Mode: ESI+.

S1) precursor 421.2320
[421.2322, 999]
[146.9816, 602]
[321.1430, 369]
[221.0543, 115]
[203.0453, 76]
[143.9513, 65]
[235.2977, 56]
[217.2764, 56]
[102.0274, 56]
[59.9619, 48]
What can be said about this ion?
C18H39NaO7P+; most likely C18H39O7P as [M+Na]+. No structure assigned. Class: Organic phosphoric acids and derivatives. RT 10.6 min.
Peak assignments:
  m/z 421.2322 precursor
  m/z 321.1430 C12H27NaO6P+
  m/z 221.0543 C6H15NaO5P+
  m/z 146.9816 C2H5NaO4P+

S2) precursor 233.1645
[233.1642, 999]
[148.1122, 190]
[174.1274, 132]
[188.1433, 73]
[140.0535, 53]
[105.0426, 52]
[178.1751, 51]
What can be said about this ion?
Ion formula C14H21N2O+; adduct and structure open. RT 11.0 min.
Peak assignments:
  m/z 233.1642 precursor
  m/z 188.1433 C13H18N+
  m/z 174.1274 C12H16N+
  m/z 148.1122 C10H14N+

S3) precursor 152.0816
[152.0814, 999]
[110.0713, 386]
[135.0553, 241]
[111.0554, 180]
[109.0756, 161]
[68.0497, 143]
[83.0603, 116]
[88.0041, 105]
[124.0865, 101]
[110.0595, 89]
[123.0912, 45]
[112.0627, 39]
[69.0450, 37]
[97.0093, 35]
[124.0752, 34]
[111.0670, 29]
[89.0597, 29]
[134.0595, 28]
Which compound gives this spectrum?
Ion formula C7H10N3O+; adduct and structure open. RT 5.7 min.
Peak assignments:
  m/z 152.0814 precursor
  m/z 135.0553 C7H7N2O+
  m/z 124.0865 C6H10N3+
  m/z 111.0554 C5H7N2O+
  m/z 110.0713 C5H8N3+
  m/z 110.0595 C6H8NO+
  m/z 109.0756 C6H9N2+
  m/z 83.0603 C4H7N2+
  m/z 69.0450 C3H5N2+
  m/z 68.0497 C4H6N+

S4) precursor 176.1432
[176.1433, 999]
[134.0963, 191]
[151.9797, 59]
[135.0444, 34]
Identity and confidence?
Ion formula C12H18N+; adduct and structure open. RT 6.5 min.
Peak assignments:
  m/z 176.1433 precursor
  m/z 134.0963 C9H12N+

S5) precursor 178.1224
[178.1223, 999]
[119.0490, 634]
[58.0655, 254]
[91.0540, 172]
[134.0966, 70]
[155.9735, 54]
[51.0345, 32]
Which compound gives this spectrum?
Ion formula C11H16NO+; adduct and structure open. RT 9.8 min.
Possible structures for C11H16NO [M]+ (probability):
  18% (3-formylphenyl)methyl-trimethylazanium, C[N+](C)(C)Cc1cccc(C=O)c1
  18% (2-formylphenyl)methyl-trimethylazanium, C[N+](C)(C)Cc1ccccc1C=O
  16% trimethyl(phenacyl)azanium, C[N+](C)(C)CC(=O)c1ccccc1
  4% (4-formylphenyl)methyl-trimethylazanium, C[N+](C)(C)Cc1ccc(C=O)cc1
  44% something else
Peak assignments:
  m/z 178.1223 precursor
  m/z 134.0966 C9H12N+
  m/z 119.0490 C8H7O+
  m/z 91.0540 C7H7+
  m/z 58.0655 C3H8N+

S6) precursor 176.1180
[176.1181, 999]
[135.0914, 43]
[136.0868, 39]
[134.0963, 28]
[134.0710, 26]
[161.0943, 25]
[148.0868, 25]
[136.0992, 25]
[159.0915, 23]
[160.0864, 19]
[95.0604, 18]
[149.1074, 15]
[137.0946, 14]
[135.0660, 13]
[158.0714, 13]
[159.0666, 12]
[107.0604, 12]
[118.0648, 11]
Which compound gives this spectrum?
Ion formula C10H14N3+; adduct and structure open. RT 5.9 min.
Peak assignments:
  m/z 176.1181 precursor
  m/z 161.0943 C9H11N3+•
  m/z 160.0864 C9H10N3+
  m/z 159.0915 C10H11N2+
  m/z 149.1074 C9H13N2+
  m/z 148.0868 C8H10N3+
  m/z 137.0946 C7H11N3+•
  m/z 136.0992 C8H12N2+•
  m/z 136.0868 C7H10N3+
  m/z 135.0914 C8H11N2+
  m/z 134.0963 C9H12N+
  m/z 134.0710 C7H8N3+
  m/z 118.0648 C8H8N+
  m/z 107.0604 C6H7N2+
  m/z 95.0604 C5H7N2+

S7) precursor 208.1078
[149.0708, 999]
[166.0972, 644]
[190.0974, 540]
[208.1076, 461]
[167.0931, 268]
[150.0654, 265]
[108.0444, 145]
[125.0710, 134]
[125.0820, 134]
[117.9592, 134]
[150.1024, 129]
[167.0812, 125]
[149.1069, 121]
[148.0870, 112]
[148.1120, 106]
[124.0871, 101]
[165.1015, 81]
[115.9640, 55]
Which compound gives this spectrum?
C10H14N3O2+; most likely C10H13N3O2 as [M+H]+. No structure assigned. RT 5.8 min.
Peak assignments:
  m/z 208.1076 precursor
  m/z 190.0974 C10H12N3O+
  m/z 167.0931 C9H13NO2+•
  m/z 167.0812 C8H11N2O2+
  m/z 166.0972 C8H12N3O+
  m/z 165.1015 C9H13N2O+
  m/z 150.1024 C8H12N3+
  m/z 150.0654 C7H8N3O+
  m/z 149.1069 C9H13N2+
  m/z 149.0708 C8H9N2O+
  m/z 148.0870 C8H10N3+
  m/z 125.0710 C6H9N2O+
  m/z 124.0871 C6H10N3+
  m/z 108.0444 C6H6NO+

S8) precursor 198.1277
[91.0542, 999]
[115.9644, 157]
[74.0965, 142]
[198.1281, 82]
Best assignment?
Ion formula C14H16N+; adduct and structure open. Class: Benzene and substituted derivatives. RT 10.0 min.
Peak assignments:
  m/z 198.1281 precursor
  m/z 91.0542 C7H7+

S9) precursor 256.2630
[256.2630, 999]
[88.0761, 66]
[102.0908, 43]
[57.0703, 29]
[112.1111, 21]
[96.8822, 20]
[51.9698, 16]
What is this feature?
C16H34NO+; most likely C16H33NO as [M+H]+. No structure assigned. RT 10.8 min.
Possible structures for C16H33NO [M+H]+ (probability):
  24% Palmitamide, CCCCCCCCCCCCCCCC(N)=O
  4% 4-Dodecylmorpholine, CCCCCCCCCCCCN1CCOCC1
  72% something else
Peak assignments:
  m/z 256.2630 precursor
  m/z 112.1111 C7H14N+
  m/z 102.0908 C5H12NO+
  m/z 88.0761 C4H10NO+
  m/z 57.0703 C4H9+

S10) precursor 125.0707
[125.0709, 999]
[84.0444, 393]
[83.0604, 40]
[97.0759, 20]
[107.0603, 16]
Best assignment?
Ion formula C6H9N2O+; adduct and structure open. RT 5.8 min.
Peak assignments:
  m/z 125.0709 precursor
  m/z 107.0603 C6H7N2+
  m/z 97.0759 C5H9N2+
  m/z 84.0444 C4H6NO+
  m/z 83.0604 C4H7N2+

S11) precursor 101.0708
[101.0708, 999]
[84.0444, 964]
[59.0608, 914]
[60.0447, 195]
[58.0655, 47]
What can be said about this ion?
Ion formula C4H9N2O+; adduct and structure open. RT 5.8 min.
Peak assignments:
  m/z 101.0708 precursor
  m/z 84.0444 C4H6NO+
  m/z 60.0447 C2H6NO+
  m/z 59.0608 C2H7N2+
  m/z 58.0655 C3H8N+

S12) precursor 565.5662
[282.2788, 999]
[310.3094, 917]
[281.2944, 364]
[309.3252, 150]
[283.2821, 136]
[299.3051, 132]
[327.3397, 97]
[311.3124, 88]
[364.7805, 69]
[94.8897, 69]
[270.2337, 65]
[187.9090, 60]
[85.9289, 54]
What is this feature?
C36H73N2O2+; most likely C36H72N2O2 as [M+H]+. No structure assigned. RT 3.2 min.
Possible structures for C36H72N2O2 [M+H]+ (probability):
  56% N-[2-(hexadecanoylamino)ethyl]octadecanamide, CCCCCCCCCCCCCCCCCC(=O)NCCNC(=O)CCCCCCCCCCCCCCC
  44% something else
Peak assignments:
  m/z 310.3094 C20H40NO+
  m/z 309.3252 C20H41N2+
  m/z 299.3051 C18H39N2O+
  m/z 282.2788 C18H36NO+
  m/z 281.2944 C18H37N2+

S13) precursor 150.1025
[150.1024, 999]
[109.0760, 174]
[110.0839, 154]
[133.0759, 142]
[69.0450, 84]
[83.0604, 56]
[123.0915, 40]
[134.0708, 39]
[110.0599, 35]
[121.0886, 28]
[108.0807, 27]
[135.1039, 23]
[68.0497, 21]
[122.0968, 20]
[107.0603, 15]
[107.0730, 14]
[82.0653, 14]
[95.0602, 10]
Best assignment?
Ion formula C8H12N3+; adduct and structure open. RT 5.9 min.
Peak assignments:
  m/z 150.1024 precursor
  m/z 134.0708 C7H8N3+
  m/z 133.0759 C8H9N2+
  m/z 123.0915 C7H11N2+
  m/z 109.0760 C6H9N2+
  m/z 108.0807 C7H10N+
  m/z 107.0603 C6H7N2+
  m/z 95.0602 C5H7N2+
  m/z 83.0604 C4H7N2+
  m/z 82.0653 C5H8N+
  m/z 69.0450 C3H5N2+
  m/z 68.0497 C4H6N+

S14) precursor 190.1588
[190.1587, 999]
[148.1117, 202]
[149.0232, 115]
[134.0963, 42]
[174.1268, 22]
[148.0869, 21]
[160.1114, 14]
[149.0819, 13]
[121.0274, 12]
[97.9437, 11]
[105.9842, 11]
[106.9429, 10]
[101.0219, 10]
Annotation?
Ion formula C13H20N+; adduct and structure open. RT 10.5 min.
Peak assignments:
  m/z 190.1587 precursor
  m/z 174.1268 C12H16N+
  m/z 160.1114 C11H14N+
  m/z 148.1117 C10H14N+
  m/z 134.0963 C9H12N+

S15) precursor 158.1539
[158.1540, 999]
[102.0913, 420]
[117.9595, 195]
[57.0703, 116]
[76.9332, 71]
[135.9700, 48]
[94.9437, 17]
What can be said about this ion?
C9H20NO+; most likely C9H19NO as [M+H]+. No structure assigned. RT 10.3 min.
Peak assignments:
  m/z 158.1540 precursor
  m/z 102.0913 C5H12NO+
  m/z 57.0703 C4H9+

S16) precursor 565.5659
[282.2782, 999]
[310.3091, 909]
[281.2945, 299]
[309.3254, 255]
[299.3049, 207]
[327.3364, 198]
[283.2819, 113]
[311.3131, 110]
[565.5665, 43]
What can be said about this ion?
C36H73N2O2+; most likely C36H72N2O2 as [M+H]+. No structure assigned. Class: Fatty Acyls. RT 3.6 min.
Possible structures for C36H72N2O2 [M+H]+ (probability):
  57% N-[2-(hexadecanoylamino)ethyl]octadecanamide, CCCCCCCCCCCCCCCCCC(=O)NCCNC(=O)CCCCCCCCCCCCCCC
  43% something else
Peak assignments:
  m/z 565.5665 precursor
  m/z 327.3364 C20H43N2O+
  m/z 310.3091 C20H40NO+
  m/z 309.3254 C20H41N2+
  m/z 299.3049 C18H39N2O+
  m/z 282.2782 C18H36NO+
  m/z 281.2945 C18H37N2+

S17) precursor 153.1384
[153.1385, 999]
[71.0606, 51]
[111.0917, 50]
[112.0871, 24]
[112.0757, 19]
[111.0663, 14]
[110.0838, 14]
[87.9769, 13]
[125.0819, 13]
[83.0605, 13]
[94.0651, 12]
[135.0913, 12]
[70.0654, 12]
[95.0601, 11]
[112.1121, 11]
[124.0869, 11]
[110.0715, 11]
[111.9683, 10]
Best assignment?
Ion formula C9H17N2+; adduct and structure open. RT 5.8 min.
Peak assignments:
  m/z 153.1385 precursor
  m/z 112.1121 C7H14N+
  m/z 111.0917 C6H11N2+
  m/z 95.0601 C5H7N2+
  m/z 94.0651 C6H8N+
  m/z 83.0605 C4H7N2+
  m/z 71.0606 C3H7N2+
  m/z 70.0654 C4H8N+

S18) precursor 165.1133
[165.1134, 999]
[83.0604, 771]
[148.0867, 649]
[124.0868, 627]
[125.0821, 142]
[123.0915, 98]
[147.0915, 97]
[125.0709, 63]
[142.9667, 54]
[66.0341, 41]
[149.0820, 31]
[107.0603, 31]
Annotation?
Ion formula C8H13N4+; adduct and structure open. RT 5.8 min.
Peak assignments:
  m/z 165.1134 precursor
  m/z 149.0820 C7H9N4+
  m/z 148.0867 C8H10N3+
  m/z 125.0821 C5H9N4+
  m/z 124.0868 C6H10N3+
  m/z 123.0915 C7H11N2+
  m/z 107.0603 C6H7N2+
  m/z 83.0604 C4H7N2+
  m/z 66.0341 C4H4N+

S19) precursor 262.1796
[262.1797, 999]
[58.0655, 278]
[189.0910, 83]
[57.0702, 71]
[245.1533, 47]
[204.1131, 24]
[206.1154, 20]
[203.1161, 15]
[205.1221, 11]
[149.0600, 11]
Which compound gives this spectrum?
Ion formula C16H24NO2+; adduct and structure open. RT 5.9 min.
Peak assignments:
  m/z 262.1797 precursor
  m/z 245.1533 C16H21O2+
  m/z 205.1221 C13H17O2+
  m/z 189.0910 C12H13O2+
  m/z 149.0600 C9H9O2+
  m/z 58.0655 C3H8N+
  m/z 57.0702 C4H9+

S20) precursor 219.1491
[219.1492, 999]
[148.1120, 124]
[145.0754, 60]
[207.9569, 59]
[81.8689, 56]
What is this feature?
C13H19N2O+; most likely C13H18N2O as [M+H]+. No structure assigned. RT 11.1 min.
Peak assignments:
  m/z 219.1492 precursor
  m/z 148.1120 C10H14N+
  m/z 145.0754 C9H9N2+

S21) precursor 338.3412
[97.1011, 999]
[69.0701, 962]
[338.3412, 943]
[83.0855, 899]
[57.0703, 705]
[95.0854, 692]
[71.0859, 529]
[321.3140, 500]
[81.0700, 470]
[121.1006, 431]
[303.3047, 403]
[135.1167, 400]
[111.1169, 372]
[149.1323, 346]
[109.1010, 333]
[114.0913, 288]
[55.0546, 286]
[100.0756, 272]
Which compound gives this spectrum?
Lipid FA 22:1 amide (C22H43NO, [M+H]+), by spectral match. RT 10.7 min.
Peak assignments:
  m/z 338.3412 precursor
  m/z 321.3140 C22H41O+
  m/z 303.3047 C22H39+
  m/z 149.1323 C11H17+
  m/z 135.1167 C10H15+
  m/z 121.1006 C9H13+
  m/z 114.0913 C6H12NO+
  m/z 111.1169 C8H15+
  m/z 109.1010 C8H13+
  m/z 100.0756 C5H10NO+
  m/z 97.1011 C7H13+
  m/z 95.0854 C7H11+
  m/z 83.0855 C6H11+
  m/z 81.0700 C6H9+
  m/z 71.0859 C5H11+
  m/z 69.0701 C5H9+
  m/z 57.0703 C4H9+
  m/z 55.0546 C4H7+

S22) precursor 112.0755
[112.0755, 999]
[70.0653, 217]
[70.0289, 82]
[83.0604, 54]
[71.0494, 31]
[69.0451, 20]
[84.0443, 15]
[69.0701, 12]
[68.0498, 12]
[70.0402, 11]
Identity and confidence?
C6H10NO+; most likely C6H9NO as [M+H]+. No structure assigned. RT 5.7 min.
Possible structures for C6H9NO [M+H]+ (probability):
  8% N-Vinyl-2-pyrrolidone, C=CN1CCCC1=O
  5% 2-methyl-3,5-dihydro-2H-pyridin-4-one, CC1CC(=O)CC=N1
  4% Cc1nc(C)c(C)o1
  3% 4-[(E)-prop-1-enyl]azetidin-2-one, CC=CC1CC(=O)N1
  80% something else
Peak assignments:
  m/z 112.0755 precursor
  m/z 84.0443 C4H6NO+
  m/z 71.0494 C4H7O+
  m/z 70.0653 C4H8N+
  m/z 70.0289 C3H4NO+
  m/z 69.0701 C5H9+
  m/z 68.0498 C4H6N+

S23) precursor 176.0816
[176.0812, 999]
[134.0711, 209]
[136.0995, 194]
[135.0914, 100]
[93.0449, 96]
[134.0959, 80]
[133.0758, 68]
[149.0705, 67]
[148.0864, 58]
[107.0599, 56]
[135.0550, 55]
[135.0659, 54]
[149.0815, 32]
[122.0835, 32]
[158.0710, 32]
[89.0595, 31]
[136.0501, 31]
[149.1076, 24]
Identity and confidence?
Ion formula C9H10N3O+; adduct and structure open. RT 5.7 min.
Peak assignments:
  m/z 176.0812 precursor
  m/z 158.0710 C9H8N3+
  m/z 149.0705 C8H9N2O+
  m/z 148.0864 C8H10N3+
  m/z 136.0501 C6H6N3O+
  m/z 135.0550 C7H7N2O+
  m/z 134.0711 C7H8N3+
  m/z 133.0758 C8H9N2+
  m/z 122.0835 C7H10N2+•
  m/z 107.0599 C6H7N2+
  m/z 93.0449 C5H5N2+

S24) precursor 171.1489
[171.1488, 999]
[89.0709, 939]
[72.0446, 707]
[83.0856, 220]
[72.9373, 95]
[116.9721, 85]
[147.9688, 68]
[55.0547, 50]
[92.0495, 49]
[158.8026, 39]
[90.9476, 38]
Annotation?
C9H19N2O+; most likely C9H18N2O as [M+H]+. No structure assigned. RT 5.7 min.
Possible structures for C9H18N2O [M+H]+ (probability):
  42% 3-Cyclohexyl-1,1-dimethylurea, CN(C)C(=O)NC1CCCCC1
  58% something else
Peak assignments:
  m/z 171.1488 precursor
  m/z 92.0495 C6H6N+
  m/z 89.0709 C3H9N2O+
  m/z 83.0856 C6H11+
  m/z 72.0446 C3H6NO+
  m/z 55.0547 C4H7+

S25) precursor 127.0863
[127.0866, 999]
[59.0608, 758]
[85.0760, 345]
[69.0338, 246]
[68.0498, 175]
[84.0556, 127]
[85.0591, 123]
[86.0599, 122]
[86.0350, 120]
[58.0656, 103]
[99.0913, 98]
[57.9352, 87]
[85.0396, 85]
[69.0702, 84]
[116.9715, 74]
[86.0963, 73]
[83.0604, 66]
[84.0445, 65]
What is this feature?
C6H11N2O+; most likely C6H10N2O as [M+H]+. No structure assigned. RT 5.8 min.
Possible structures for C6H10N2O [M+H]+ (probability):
  27% 2,4-dimethyl-4,5-dihydro-1H-pyrimidin-6-one, CC1=NC(C)CC(=O)N1
  6% 2-methyl-1,4,5,6-tetrahydro-1,3-diazepin-7-one, CC1=NCCCC(=O)N1
  67% something else
Peak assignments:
  m/z 127.0866 precursor
  m/z 99.0913 C5H11N2+
  m/z 86.0599 C4H8NO+
  m/z 85.0760 C4H9N2+
  m/z 85.0396 C3H5N2O+
  m/z 84.0445 C4H6NO+
  m/z 83.0604 C4H7N2+
  m/z 69.0702 C5H9+
  m/z 69.0338 C4H5O+
  m/z 68.0498 C4H6N+
  m/z 59.0608 C2H7N2+
  m/z 58.0656 C3H8N+

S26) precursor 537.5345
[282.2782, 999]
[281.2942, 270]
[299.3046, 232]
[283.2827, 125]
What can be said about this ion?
C34H69N2O2+; most likely C34H68N2O2 as [M+H]+. No structure assigned. Class: Fatty Acyls. RT 3.1 min.
Possible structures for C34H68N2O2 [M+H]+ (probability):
  58% N-[2-(hexadecanoylamino)ethyl]hexadecanamide, CCCCCCCCCCCCCCCC(=O)NCCNC(=O)CCCCCCCCCCCCCCC
  42% something else
Peak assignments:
  m/z 299.3046 C18H39N2O+
  m/z 282.2782 C18H36NO+
  m/z 281.2942 C18H37N2+

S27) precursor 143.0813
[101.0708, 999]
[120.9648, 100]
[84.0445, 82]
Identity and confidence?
C6H11N2O2+; most likely C6H10N2O2 as [M+H]+. No structure assigned. RT 5.7 min.
Possible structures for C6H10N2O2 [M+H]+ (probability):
  22% N-[(Z)-2-acetamidoethenyl]acetamide, CC(=O)NC=CNC(C)=O
  9% CC(=O)N=C(C)NC(C)=O (in silico)
  69% something else
Peak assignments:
  m/z 101.0708 C4H9N2O+
  m/z 84.0445 C4H6NO+

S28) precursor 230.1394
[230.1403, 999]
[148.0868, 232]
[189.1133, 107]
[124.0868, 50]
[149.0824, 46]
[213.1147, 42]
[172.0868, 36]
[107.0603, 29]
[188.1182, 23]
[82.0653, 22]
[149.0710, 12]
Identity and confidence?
Ion formula C12H16N5+; adduct and structure open. Class: Diazines. RT 5.9 min.
Peak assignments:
  m/z 230.1403 precursor
  m/z 189.1133 C10H13N4+
  m/z 188.1182 C11H14N3+
  m/z 172.0868 C10H10N3+
  m/z 149.0824 C7H9N4+
  m/z 148.0868 C8H10N3+
  m/z 124.0868 C6H10N3+
  m/z 107.0603 C6H7N2+
  m/z 82.0653 C5H8N+

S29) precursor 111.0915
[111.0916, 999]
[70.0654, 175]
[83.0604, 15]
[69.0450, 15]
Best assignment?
Ion formula C6H11N2+; adduct and structure open. RT 5.8 min.
Peak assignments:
  m/z 111.0916 precursor
  m/z 83.0604 C4H7N2+
  m/z 70.0654 C4H8N+
  m/z 69.0450 C3H5N2+

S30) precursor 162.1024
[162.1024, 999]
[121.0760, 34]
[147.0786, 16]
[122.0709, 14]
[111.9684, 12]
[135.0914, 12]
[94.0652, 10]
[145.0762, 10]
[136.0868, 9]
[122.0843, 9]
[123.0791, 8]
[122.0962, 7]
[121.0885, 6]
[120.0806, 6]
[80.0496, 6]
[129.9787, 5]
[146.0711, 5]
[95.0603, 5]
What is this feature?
Ion formula C9H12N3+; adduct and structure open. RT 5.9 min.
Peak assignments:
  m/z 162.1024 precursor
  m/z 147.0786 C8H9N3+•
  m/z 146.0711 C8H8N3+
  m/z 145.0762 C9H9N2+
  m/z 136.0868 C7H10N3+
  m/z 135.0914 C8H11N2+
  m/z 123.0791 C6H9N3+•
  m/z 122.0962 C8H12N+
  m/z 122.0843 C7H10N2+•
  m/z 122.0709 C6H8N3+
  m/z 121.0885 C8H11N+•
  m/z 121.0760 C7H9N2+
  m/z 120.0806 C8H10N+
  m/z 95.0603 C5H7N2+
  m/z 94.0652 C6H8N+
  m/z 80.0496 C5H6N+

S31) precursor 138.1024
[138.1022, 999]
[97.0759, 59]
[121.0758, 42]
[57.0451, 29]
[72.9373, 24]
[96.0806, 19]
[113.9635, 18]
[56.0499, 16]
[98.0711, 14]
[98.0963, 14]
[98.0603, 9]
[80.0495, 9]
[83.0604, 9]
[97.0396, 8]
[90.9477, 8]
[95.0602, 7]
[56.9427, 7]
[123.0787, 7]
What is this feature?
Ion formula C7H12N3+; adduct and structure open. RT 5.9 min.
Peak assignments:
  m/z 138.1022 precursor
  m/z 121.0758 C7H9N2+
  m/z 98.0963 C6H12N+
  m/z 98.0711 C4H8N3+
  m/z 97.0759 C5H9N2+
  m/z 96.0806 C6H10N+
  m/z 95.0602 C5H7N2+
  m/z 83.0604 C4H7N2+
  m/z 80.0495 C5H6N+
  m/z 57.0451 C2H5N2+
  m/z 56.0499 C3H6N+

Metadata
MS platform: Q Exactive
Sample: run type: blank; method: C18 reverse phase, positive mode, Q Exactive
Study: CMI - SEED - Cecum Metabolomics
